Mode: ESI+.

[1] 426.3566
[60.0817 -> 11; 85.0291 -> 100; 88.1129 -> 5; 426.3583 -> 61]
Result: Peaks explained: 88.1129 C5H14N+, 85.0291 C4H5O2+, 60.0817 C3H10N+. Composition C25H48NO4+; not identified further. Class: Fatty Acyls. Elutes at 258 s.

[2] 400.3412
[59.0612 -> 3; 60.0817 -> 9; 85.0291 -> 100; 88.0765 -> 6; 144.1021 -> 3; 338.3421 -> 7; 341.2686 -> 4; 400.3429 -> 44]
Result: Peaks explained: 338.3421 C22H44NO+, 88.0765 C4H10NO+, 85.0291 C4H5O2+, 60.0817 C3H10N+. Composition C23H46NO4+; not identified further. Class: Fatty Acyls. Elutes at 248 s.

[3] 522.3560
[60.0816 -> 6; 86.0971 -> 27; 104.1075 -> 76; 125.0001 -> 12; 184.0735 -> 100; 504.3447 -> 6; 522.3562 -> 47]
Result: Peaks explained: 184.0735 C5H15NO4P+, 104.1075 C5H14NO+, 86.0971 C5H12N+. lysophosphatidylcholine; LPC 18:1; C26H52NO7P; [M+H]+. Double-bond position and branching are not determined. Elutes at 265 s.

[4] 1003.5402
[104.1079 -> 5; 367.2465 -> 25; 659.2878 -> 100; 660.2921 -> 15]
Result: No confident match or formula. Elutes at 251 s.

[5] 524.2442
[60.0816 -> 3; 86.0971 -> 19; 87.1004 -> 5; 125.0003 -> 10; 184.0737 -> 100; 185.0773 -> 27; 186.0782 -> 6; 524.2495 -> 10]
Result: Unassigned. Elutes at 234 s.

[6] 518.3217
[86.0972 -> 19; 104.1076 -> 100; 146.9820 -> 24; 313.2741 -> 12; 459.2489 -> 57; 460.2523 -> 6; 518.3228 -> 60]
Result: Peaks explained: 459.2489 C21H41NaO7P+, 146.9820 C2H5NaO4P+, 104.1076 C5H14NO+, 86.0972 C5H12N+. LPC 16:0, C24H50NO7P, [M+Na]+ (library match). (lysophosphatidylcholine). Elutes at 246 s.

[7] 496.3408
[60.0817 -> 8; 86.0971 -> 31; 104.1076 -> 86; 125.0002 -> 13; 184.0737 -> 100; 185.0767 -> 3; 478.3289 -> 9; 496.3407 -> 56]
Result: Fragments are those of a lysophosphatidylcholine. Mass fits LPC 16:0, C24H50NO7P, as [M+H]+. Branching and the place of the chain on the backbone are not determined. Elutes at 241 s.

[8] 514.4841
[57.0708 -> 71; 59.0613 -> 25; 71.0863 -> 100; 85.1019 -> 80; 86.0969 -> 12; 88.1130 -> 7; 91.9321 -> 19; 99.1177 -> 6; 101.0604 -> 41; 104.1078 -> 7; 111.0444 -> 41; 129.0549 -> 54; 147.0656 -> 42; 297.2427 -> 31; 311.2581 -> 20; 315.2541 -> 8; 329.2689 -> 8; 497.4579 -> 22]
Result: Main product ions: 85.1019 C6H13+, 71.0863 C5H11+, 57.0708 C4H9+. Composition C31H64NO4+; not identified further. Class: Fatty Acyls. Elutes at 274 s.

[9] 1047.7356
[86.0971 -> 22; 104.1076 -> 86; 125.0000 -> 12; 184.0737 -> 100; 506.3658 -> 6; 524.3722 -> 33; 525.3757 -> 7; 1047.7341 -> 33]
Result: Main product ions: 184.0737 C5H15NO4P+, 104.1076 C5H14NO+, 86.0971 C5H12N+. Composition C52H109N2O14P2+; not identified further. Class: Glycerophospholipids. Elutes at 302 s.

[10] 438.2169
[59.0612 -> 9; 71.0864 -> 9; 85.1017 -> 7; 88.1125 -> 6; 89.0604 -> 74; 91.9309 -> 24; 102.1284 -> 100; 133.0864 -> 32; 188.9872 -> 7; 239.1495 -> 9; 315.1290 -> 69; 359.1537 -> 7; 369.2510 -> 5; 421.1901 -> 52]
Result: Peaks explained: 421.1901 C21H35Cl2O4+, 359.1537 C19H29Cl2O2+, 85.1017 C6H13+, 71.0864 C5H11+. Composition C21H38Cl2NO4+; not identified further. Class: Benzene and substituted derivatives. Elutes at 261 s.

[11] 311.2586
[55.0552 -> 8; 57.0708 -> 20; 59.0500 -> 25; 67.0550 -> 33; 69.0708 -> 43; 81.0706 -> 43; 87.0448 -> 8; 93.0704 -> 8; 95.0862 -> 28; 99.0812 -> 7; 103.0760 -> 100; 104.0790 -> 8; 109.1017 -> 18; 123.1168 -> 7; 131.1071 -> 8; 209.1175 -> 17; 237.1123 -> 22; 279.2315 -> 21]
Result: Fragments: 103.0760 C5H11O2+, 69.0708 C5H9+. Composition C19H35O3+; not identified further. Elutes at 272 s.

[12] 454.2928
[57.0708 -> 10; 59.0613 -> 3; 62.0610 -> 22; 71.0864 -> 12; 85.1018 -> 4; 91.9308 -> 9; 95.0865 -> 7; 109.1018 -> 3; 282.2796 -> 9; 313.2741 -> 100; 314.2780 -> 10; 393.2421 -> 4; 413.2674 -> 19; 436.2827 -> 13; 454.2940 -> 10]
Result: Fragment formulas: 436.2827 C21H43NO6P+, 413.2674 C19H42O7P+, 313.2741 C19H37O3+, 62.0610 C2H8NO+. lysophosphatidylethanolamine; LPE 16:0; C21H44NO7P; [M+H]+. Elutes at 244 s.

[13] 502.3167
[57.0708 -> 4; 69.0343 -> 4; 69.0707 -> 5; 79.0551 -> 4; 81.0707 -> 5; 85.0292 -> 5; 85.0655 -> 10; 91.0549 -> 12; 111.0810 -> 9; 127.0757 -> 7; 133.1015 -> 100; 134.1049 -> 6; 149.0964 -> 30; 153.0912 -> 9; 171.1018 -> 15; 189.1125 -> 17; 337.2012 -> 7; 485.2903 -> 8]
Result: Fragments: 189.1125 C9H17O4+, 149.0964 C10H13O+, 133.1015 C10H13+. [M+NH4]+ of C29H40O6; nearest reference CCCc1ccc(C2OC(C(O)CO)C3OC(c4ccc(CCC)cc4)OC(CCC)C3O2)cc1, or a close isomer. Belongs to Benzene and substituted derivatives. Elutes at 231 s.

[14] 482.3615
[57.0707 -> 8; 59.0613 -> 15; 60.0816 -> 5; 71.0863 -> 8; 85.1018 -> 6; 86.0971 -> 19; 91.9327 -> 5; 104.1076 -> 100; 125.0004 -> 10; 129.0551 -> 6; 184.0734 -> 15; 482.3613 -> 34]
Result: Diagnostic: 184.0734 phosphocholine head group, 104.1076 choline. Lipid LPC O-16:0 (C24H52NO6P, [M+H]+), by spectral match. The spectrum gives chain length, not branching or attachment site. Class: ether lysophosphatidylcholine. Elutes at 271 s.

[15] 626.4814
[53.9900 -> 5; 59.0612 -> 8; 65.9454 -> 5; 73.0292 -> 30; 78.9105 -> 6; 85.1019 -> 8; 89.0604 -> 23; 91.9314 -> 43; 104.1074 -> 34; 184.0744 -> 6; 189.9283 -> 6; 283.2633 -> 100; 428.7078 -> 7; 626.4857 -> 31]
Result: Fragments: 283.2633 C18H35O2+, 89.0604 C4H9O2+, 85.1019 C6H13+, 73.0292 C3H5O2+. Composition C32H68NO10+; not identified further. Class: Fatty Acyls. Elutes at 311 s.

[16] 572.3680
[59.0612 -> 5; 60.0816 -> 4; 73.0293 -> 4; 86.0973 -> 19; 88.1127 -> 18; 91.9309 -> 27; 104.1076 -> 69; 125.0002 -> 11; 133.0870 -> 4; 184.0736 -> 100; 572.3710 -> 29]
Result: Fragment formulas: 184.0736 C5H15NO4P+, 104.1076 C5H14NO+. lysophosphatidylcholine; LPC 22:4; C30H54NO7P; [M+H]+. The chain is known only by its carbons and double bonds. Elutes at 240 s.

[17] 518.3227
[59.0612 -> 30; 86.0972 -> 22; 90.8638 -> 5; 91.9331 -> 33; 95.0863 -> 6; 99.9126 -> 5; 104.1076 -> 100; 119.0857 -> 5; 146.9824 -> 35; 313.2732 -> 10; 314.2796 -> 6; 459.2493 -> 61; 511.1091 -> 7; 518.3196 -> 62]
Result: The precursor loses C3H9N (trimethylamine) to 459.2493. Marker ions: 104.1076 choline. [M+Na]+ of C24H50NO7P. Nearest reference: LPC 16:0; the fit is partial. The spectrum gives chain length, not branching or attachment site. Elutes at 304 s.

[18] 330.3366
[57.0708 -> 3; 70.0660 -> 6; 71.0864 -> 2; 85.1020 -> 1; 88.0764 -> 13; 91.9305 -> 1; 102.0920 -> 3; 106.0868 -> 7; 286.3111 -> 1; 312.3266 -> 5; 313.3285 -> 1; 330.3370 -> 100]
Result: Fragments: 312.3266 C20H42NO+, 106.0868 C4H12NO2+, 102.0920 C5H12NO+, 88.0764 C4H10NO+, 70.0660 C4H8N+, 57.0708 C4H9+. Level 3: related to the [M+H]+ ion of Lauryldiethanolamine, CCCCCCCCCCCCN(CCO)CCO, with +C4H8 (+56.0626 Da). Formula C20H43NO2, [M+H]+. Probably C4H8 more (longer chain); the site is not known. Treat the relationship as a lead only. Elutes at 238 s.

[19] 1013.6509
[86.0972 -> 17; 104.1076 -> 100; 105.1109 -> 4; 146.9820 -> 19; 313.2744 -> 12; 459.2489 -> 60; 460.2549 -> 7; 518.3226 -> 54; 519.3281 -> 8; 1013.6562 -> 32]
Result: Assigned ions: 104.1076 C5H14NO+, 86.0972 C5H12N+. Composition C48H100N2NaO14P2+; not identified further. Class: Glycerophospholipids. Elutes at 235 s.

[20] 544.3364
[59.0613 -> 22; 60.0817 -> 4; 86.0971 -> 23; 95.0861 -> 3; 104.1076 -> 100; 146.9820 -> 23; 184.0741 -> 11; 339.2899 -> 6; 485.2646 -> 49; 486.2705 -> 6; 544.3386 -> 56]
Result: Neutral losses: C3H9N (trimethylamine) to 485.2646. Characteristic ions: 104.1076 choline. C26H52NO7P, seen as [M+Na]+: LPC 18:1. Double-bond position and branching are not determined. Class: lysophosphatidylcholine. Elutes at 258 s.

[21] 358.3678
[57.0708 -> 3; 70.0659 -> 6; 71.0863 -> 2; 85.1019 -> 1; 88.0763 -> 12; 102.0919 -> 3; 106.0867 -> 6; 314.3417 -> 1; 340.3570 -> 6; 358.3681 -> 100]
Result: Assigned ions: 340.3570 C22H46NO+, 85.1019 C6H13+, 71.0863 C5H11+, 57.0708 C4H9+. Composition C22H48NO2+; not identified further. Elutes at 304 s.

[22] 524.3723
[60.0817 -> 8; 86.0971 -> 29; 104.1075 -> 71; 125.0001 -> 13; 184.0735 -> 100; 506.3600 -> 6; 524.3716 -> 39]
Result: Main product ions: 184.0735 C5H15NO4P+, 104.1075 C5H14NO+. Fragments are those of a lysophosphatidylcholine. Mass fits LPC 18:0, C26H54NO7P, as [M+H]+. Elutes at 300 s.

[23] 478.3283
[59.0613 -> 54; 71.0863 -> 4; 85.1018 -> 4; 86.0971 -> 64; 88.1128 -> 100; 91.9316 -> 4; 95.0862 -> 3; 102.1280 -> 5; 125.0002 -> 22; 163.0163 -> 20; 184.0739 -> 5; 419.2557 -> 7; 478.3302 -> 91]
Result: Peaks explained: 419.2557 C21H40O6P+, 163.0163 C5H8O4P+, 125.0002 C2H6O4P+, 102.1280 C6H16N+, 88.1128 C5H14N+, 86.0971 C5H12N+. [M+H-H2O]+ of LPC 16:0, C24H50NO7P. Elutes at 265 s.

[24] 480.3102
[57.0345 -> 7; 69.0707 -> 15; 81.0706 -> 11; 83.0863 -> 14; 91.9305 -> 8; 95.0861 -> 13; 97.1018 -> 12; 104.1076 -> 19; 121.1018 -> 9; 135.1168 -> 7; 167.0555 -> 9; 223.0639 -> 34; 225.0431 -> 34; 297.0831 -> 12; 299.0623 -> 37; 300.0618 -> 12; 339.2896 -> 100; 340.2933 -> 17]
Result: Fragment formulas: 339.2896 C21H39O3+, 97.1018 C7H13+, 95.0861 C7H11+, 83.0863 C6H11+, 81.0706 C6H9+, 69.0707 C5H9+. Lipid: LPE 18:1 (C23H46NO7P, [M+H]+). Elutes at 242 s.

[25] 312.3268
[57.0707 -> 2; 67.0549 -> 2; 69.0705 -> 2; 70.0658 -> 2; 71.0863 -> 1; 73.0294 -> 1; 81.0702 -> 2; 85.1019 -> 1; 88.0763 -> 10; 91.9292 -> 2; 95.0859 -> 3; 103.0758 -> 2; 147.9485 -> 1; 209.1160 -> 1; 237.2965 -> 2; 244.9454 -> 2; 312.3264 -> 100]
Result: Assigned ions: 95.0859 C7H11+, 88.0763 C4H10NO+, 70.0658 C4H8N+. Composition C20H42NO+; not identified further. Elutes at 291 s.
Ranked candidates for C20H41NO [M+H]+: 4-hexadecylmorpholine, CCCCCCCCCCCCCCCCN1CCOCC1 0.06; Icosanamide, CCCCCCCCCCCCCCCCCCCC(N)=O 0.04; none of these 0.90

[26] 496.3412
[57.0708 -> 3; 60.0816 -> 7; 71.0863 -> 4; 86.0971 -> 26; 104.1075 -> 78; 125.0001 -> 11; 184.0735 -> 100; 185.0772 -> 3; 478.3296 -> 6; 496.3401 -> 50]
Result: Fragments: 184.0735 C5H15NO4P+, 104.1075 C5H14NO+, 86.0971 C5H12N+. LPC 16:0, C24H50NO7P, [M+H]+; lysophosphatidylcholine by its class-specific fragments. Elutes at 275 s.

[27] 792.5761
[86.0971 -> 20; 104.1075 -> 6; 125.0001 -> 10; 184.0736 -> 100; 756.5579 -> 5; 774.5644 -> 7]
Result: Assigned ions: 184.0736 C5H15NO4P+, 125.0001 C2H6O4P+, 86.0971 C5H12N+. [M+H]+ of PC 34:1;O2, C42H82NO10P. Elutes at 305 s.

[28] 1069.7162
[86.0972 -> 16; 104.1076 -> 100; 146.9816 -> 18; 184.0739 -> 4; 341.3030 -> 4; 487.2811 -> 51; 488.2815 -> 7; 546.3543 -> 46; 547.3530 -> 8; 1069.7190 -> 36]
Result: Fragment formulas: 104.1076 C5H14NO+, 86.0972 C5H12N+. Composition C52H108N2NaO14P2+; not identified further. Class: Glycerophospholipids. Elutes at 304 s.

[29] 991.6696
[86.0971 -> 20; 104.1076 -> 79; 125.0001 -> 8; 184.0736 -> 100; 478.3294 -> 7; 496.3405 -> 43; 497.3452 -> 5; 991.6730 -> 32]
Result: Main product ions: 496.3405 C24H51NO7P+, 184.0736 C5H15NO4P+, 104.1076 C5H14NO+, 86.0971 C5H12N+. Composition C48H101N2O14P2+; not identified further. Class: Glycerophospholipids. Elutes at 243 s.

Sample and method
Organism: Homo sapiens
Acquired on: Q-Exactive
Preparation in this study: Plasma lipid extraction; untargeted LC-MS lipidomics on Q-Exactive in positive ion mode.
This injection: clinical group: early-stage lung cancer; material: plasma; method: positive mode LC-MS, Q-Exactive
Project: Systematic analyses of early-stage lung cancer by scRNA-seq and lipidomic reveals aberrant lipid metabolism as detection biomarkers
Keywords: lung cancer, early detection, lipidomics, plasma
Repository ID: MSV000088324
